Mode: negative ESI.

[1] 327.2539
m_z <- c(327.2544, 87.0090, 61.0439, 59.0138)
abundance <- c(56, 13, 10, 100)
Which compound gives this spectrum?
Ion formula C19H35O4-; adduct and structure open. Confidence 0.92. Elutes at 120 s. Energy setting: 30.
Annotated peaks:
- 59.0138: C2H3O2-
- 87.0090: C3H3O3-
- 327.2544: precursor

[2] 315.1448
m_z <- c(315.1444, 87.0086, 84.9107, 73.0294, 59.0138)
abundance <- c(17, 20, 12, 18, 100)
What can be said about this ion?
Ion formula C15H23O7-; adduct and structure open. Confidence 0.92. Elutes at 121 s. Energy setting: 30.
Annotated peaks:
- 59.0138: C2H3O2-
- 73.0294: C3H5O2-
- 87.0086: C3H3O3-
- 315.1444: precursor

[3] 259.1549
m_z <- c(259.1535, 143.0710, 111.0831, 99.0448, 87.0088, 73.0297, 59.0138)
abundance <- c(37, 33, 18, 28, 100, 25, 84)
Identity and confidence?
Ion formula C13H23O5-; adduct and structure open. Confidence 1.00. Elutes at 121 s. Energy setting: 30.
Annotated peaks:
- 59.0138: C2H3O2-
- 73.0297: C3H5O2-
- 87.0088: C3H3O3-
- 99.0448: C5H7O2-
- 143.0710: C7H11O3-
- 259.1535: precursor

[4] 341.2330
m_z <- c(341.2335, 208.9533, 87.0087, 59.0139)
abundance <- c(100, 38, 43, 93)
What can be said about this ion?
Ion formula C19H33O5-; adduct and structure open. Confidence 0.94. Elutes at 121 s. Energy setting: 30.
Annotated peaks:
- 59.0139: C2H3O2-
- 87.0087: C3H3O3-
- 341.2335: precursor

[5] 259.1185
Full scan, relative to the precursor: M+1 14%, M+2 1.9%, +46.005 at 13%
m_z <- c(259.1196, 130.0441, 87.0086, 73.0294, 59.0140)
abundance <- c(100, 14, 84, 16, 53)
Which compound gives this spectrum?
Ion formula C12H19O6-; adduct and structure open. Confidence 0.99. Elutes at 122 s. Energy setting: 30.
Annotated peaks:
- 59.0140: C2H3O2-
- 73.0294: C3H5O2-
- 87.0086: C3H3O3-
- 259.1196: precursor

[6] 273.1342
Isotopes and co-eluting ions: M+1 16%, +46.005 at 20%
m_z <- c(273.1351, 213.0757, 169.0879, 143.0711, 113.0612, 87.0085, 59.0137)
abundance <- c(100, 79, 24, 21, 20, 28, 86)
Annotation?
Ion formula C13H21O6-; adduct and structure open. Confidence 1.00. Elutes at 122 s. Energy setting: 30.
Annotated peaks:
- 59.0137: C2H3O2-
- 87.0085: C3H3O3-
- 113.0612: C6H9O2-
- 143.0711: C7H11O3-
- 169.0879: C9H13O3-
- 273.1351: precursor

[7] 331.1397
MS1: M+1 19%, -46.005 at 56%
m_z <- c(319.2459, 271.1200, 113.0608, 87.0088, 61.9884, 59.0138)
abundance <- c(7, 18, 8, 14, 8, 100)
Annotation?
Ion formula C15H23O8-; adduct and structure open. Confidence 0.99. Elutes at 122 s. Energy setting: 30.
Annotated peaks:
- 59.0138: C2H3O2-
- 87.0088: C3H3O3-
- 113.0608: C6H9O2-

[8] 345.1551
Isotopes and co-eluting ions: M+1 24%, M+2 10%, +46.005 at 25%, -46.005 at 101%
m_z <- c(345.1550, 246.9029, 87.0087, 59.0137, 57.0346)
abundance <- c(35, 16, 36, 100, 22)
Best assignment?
Ion formula C16H25O8-; adduct and structure open. Confidence 0.92. Elutes at 122 s. Energy setting: 30.
Annotated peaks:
- 57.0346: C3H5O-
- 59.0137: C2H3O2-
- 87.0087: C3H3O3-
- 345.1550: precursor

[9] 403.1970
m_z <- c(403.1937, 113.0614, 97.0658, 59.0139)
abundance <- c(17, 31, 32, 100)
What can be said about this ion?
Ion formula C19H31O9-; adduct and structure open. Confidence 0.99. Elutes at 122 s. Energy setting: 30.
Annotated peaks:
- 59.0139: C2H3O2-
- 97.0658: C6H9O-
- 113.0614: C6H9O2-
- 403.1937: precursor

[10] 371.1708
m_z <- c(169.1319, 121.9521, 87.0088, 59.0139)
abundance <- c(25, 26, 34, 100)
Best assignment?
Ion formula C18H27O8-; adduct and structure open. Confidence 0.90. Elutes at 123 s. Energy setting: 30.
Annotated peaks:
- 59.0139: C2H3O2-
- 87.0088: C3H3O3-

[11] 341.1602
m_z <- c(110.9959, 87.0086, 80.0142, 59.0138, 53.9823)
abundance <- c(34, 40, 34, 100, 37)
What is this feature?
Ion formula C17H25O7-; adduct and structure open. Confidence 0.90. Elutes at 123 s. Energy setting: 30.
Annotated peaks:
- 59.0138: C2H3O2-
- 87.0086: C3H3O3-

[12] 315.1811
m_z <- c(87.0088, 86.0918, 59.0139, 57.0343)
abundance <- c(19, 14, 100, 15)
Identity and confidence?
Ion formula C16H27O6-; adduct and structure open. Confidence 0.99. Elutes at 123 s. Energy setting: 30.
Annotated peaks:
- 57.0343: C3H5O-
- 59.0139: C2H3O2-
- 87.0088: C3H3O3-

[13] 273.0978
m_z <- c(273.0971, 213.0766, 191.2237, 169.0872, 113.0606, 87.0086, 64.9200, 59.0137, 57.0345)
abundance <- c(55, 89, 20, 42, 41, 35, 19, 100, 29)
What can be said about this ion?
Ion formula C12H17O7-; adduct and structure open. Confidence 0.99. Elutes at 124 s. Energy setting: 30.
Annotated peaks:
- 57.0345: C3H5O-
- 59.0137: C2H3O2-
- 87.0086: C3H3O3-
- 113.0606: C6H9O2-
- 169.0872: C9H13O3-
- 213.0766: C10H13O5- loss of C2H4O2
- 273.0971: precursor

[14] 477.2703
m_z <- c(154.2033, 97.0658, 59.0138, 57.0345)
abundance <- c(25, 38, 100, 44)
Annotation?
Ion formula C23H41O10-; adduct and structure open. Another ion of the same compound would help confirm this. Confidence 0.90. Elutes at 124 s. Energy setting: 30.
Annotated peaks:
- 57.0345: C3H5O-
- 59.0138: C2H3O2-
- 97.0658: C6H9O-

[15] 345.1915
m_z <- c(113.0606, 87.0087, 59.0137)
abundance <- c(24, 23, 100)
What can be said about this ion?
Ion formula C17H29O7-; adduct and structure open. Confidence 0.97. Elutes at 124 s. Energy setting: 30.
Annotated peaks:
- 59.0137: C2H3O2-
- 87.0087: C3H3O3-
- 113.0606: C6H9O2-

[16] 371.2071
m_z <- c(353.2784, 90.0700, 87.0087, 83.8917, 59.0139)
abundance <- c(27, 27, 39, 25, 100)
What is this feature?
Ion formula C19H31O7-; adduct and structure open. Confidence 0.96. Elutes at 125 s. Energy setting: 30.
Annotated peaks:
- 59.0139: C2H3O2-
- 87.0087: C3H3O3-

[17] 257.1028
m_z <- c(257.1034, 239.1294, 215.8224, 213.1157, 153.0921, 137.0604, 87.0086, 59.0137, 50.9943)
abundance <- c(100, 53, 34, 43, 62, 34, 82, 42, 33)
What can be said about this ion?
Ion formula C12H17O6-; adduct and structure open. Confidence 0.97. Elutes at 125 s. Energy setting: 30.
Annotated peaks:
- 59.0137: C2H3O2-
- 87.0086: C3H3O3-
- 137.0604: C8H9O2-
- 153.0921: C9H13O2-
- 257.1034: precursor

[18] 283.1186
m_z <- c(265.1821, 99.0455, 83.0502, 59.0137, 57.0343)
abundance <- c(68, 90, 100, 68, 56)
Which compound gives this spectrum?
Ion formula C14H19O6-; adduct and structure open. Confidence 0.95. Elutes at 125 s. Energy setting: 30.
Annotated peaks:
- 57.0343: C3H5O-
- 59.0137: C2H3O2-
- 83.0502: C5H7O-
- 99.0455: C5H7O2-

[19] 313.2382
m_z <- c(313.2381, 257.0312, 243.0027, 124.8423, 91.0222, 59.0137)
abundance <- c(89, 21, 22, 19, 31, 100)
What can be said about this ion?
Ion formula C18H33O4-; adduct and structure open. Confidence 0.94. Elutes at 126 s. Energy setting: 30.
Annotated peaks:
- 59.0137: C2H3O2-
- 313.2381: precursor

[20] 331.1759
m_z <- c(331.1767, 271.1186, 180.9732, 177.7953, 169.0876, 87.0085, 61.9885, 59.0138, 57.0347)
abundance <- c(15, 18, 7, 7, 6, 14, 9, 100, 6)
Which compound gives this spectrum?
Ion formula C16H27O7-; adduct and structure open. Confidence 0.98. Elutes at 126 s. Energy setting: 30.
Annotated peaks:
- 57.0347: C3H5O-
- 59.0138: C2H3O2-
- 87.0085: C3H3O3-
- 169.0876: C9H13O3-
- 271.1186: C13H19O6- loss of C3H8O
- 331.1767: precursor

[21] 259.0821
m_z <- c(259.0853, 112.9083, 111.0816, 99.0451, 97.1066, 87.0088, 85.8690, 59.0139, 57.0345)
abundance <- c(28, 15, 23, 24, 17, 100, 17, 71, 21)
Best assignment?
Ion formula C11H15O7-; adduct and structure open. Confidence 0.99. Elutes at 126 s. Energy setting: 30.
Annotated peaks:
- 57.0345: C3H5O-
- 59.0139: C2H3O2-
- 87.0088: C3H3O3-
- 99.0451: C5H7O2-
- 111.0816: C7H11O-
- 259.0853: precursor

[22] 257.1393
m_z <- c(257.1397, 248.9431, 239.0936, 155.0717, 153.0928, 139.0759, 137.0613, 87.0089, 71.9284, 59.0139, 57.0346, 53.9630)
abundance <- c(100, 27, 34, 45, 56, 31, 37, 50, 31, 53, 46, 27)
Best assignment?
Ion formula C13H21O5-; adduct and structure open. Confidence 0.98. Elutes at 127 s. Energy setting: 30.
Annotated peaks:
- 57.0346: C3H5O-
- 59.0139: C2H3O2-
- 87.0089: C3H3O3-
- 137.0613: C8H9O2-
- 139.0759: C8H11O2-
- 153.0928: C9H13O2-
- 155.0717: C8H11O3-
- 257.1397: precursor

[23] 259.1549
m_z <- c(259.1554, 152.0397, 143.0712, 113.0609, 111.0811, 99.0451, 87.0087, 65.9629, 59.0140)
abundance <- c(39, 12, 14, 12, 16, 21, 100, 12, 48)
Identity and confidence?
Ion formula C13H23O5-; adduct and structure open. Confidence 1.00. Elutes at 127 s. Energy setting: 30.
Annotated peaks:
- 59.0140: C2H3O2-
- 87.0087: C3H3O3-
- 99.0451: C5H7O2-
- 111.0811: C7H11O-
- 113.0609: C6H9O2-
- 143.0712: C7H11O3-
- 259.1554: precursor

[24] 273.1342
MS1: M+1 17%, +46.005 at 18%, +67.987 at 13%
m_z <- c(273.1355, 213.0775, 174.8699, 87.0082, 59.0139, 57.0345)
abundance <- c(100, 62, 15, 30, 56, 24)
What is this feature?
Ion formula C13H21O6-; adduct and structure open. Confidence 1.00. Elutes at 128 s. Energy setting: 30.
Annotated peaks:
- 57.0345: C3H5O-
- 59.0139: C2H3O2-
- 87.0082: C3H3O3-
- 213.0775: C10H13O5- loss of C3H8O
- 273.1355: precursor

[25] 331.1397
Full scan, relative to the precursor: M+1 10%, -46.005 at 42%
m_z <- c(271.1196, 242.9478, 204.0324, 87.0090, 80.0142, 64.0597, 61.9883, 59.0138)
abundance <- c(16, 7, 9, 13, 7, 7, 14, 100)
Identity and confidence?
Ion formula C15H23O8-; adduct and structure open. Confidence 0.99. Elutes at 128 s. Energy setting: 30.
Annotated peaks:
- 59.0138: C2H3O2-
- 87.0090: C3H3O3-
- 271.1196: C13H19O6- loss of C2H4O2

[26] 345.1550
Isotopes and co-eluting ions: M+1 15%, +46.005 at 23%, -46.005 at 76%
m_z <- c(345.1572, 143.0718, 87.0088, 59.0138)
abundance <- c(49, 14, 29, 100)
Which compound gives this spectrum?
Ion formula C16H25O8-; adduct and structure open. Confidence 0.98. Elutes at 128 s. Energy setting: 30.
Annotated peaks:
- 59.0138: C2H3O2-
- 87.0088: C3H3O3-
- 143.0718: C7H11O3-
- 345.1572: precursor

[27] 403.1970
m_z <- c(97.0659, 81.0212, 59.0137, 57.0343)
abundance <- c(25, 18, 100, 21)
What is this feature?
Ion formula C19H31O9-; adduct and structure open. Confidence 0.90. Elutes at 129 s. Energy setting: 30.
Annotated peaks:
- 57.0343: C3H5O-
- 59.0137: C2H3O2-
- 97.0659: C6H9O-

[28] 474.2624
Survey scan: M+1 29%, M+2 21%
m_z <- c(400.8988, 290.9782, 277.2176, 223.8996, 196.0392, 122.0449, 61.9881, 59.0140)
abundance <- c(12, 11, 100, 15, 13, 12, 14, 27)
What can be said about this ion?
[M-H]- of LPE 18:3, C23H42NO7P (rule-based lipid annotation). Elutes at 129 s. Energy setting: 30.
Annotated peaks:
- 59.0140: C2H3O2-
- 277.2176: C18H29O2-

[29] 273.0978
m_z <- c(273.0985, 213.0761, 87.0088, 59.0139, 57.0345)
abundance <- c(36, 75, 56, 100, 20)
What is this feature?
Ion formula C12H17O7-; adduct and structure open. Confidence 0.99. Elutes at 130 s. Energy setting: 30.
Annotated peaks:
- 57.0345: C3H5O-
- 59.0139: C2H3O2-
- 87.0088: C3H3O3-
- 213.0761: C10H13O5- loss of C2H4O2
- 273.0985: precursor

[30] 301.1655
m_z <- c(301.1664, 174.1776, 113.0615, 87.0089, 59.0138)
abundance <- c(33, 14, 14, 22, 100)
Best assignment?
Ion formula C15H25O6-; adduct and structure open. Confidence 0.98. Elutes at 130 s. Energy setting: 30.
Annotated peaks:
- 59.0138: C2H3O2-
- 87.0089: C3H3O3-
- 113.0615: C6H9O2-
- 301.1664: precursor

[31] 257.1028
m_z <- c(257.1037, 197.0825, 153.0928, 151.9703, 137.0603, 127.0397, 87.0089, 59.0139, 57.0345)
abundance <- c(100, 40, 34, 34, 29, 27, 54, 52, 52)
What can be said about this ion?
Ion formula C12H17O6-; adduct and structure open. Confidence 0.99. Elutes at 131 s. Energy setting: 30.
Annotated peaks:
- 57.0345: C3H5O-
- 59.0139: C2H3O2-
- 87.0089: C3H3O3-
- 127.0397: C6H7O3-
- 137.0603: C8H9O2-
- 153.0928: C9H13O2-
- 197.0825: C10H13O4- loss of C2H4O2
- 257.1037: precursor

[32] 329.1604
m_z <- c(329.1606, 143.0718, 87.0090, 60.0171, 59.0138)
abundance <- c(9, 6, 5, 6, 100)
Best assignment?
Ion formula C16H25O7-; adduct and structure open. Another ion of the same compound would help confirm this. Confidence 0.94. Elutes at 131 s. Energy setting: 30.
Annotated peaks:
- 59.0138: C2H3O2-
- 87.0090: C3H3O3-
- 143.0718: C7H11O3-
- 329.1606: precursor

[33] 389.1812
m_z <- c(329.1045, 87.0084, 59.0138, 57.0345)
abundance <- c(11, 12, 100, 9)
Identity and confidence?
Ion formula C18H29O9-; adduct and structure open. Confidence 0.99. Elutes at 131 s. Energy setting: 30.
Annotated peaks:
- 57.0345: C3H5O-
- 59.0138: C2H3O2-
- 87.0084: C3H3O3-

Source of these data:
Organism: Caenorhabditis elegans
MS platform: Thermo Orbitrap ID-X Tribrid
Study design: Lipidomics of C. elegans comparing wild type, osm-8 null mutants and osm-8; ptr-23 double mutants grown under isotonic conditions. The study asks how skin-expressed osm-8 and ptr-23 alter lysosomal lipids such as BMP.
Sample: medium: NGM plates with OP50, 51 mM NaCl; time: day 1 adult; material: whole worms (day 1 adults); genotype: osm-8(dr170) mutant; method: negative mode lipidomics, C18
Data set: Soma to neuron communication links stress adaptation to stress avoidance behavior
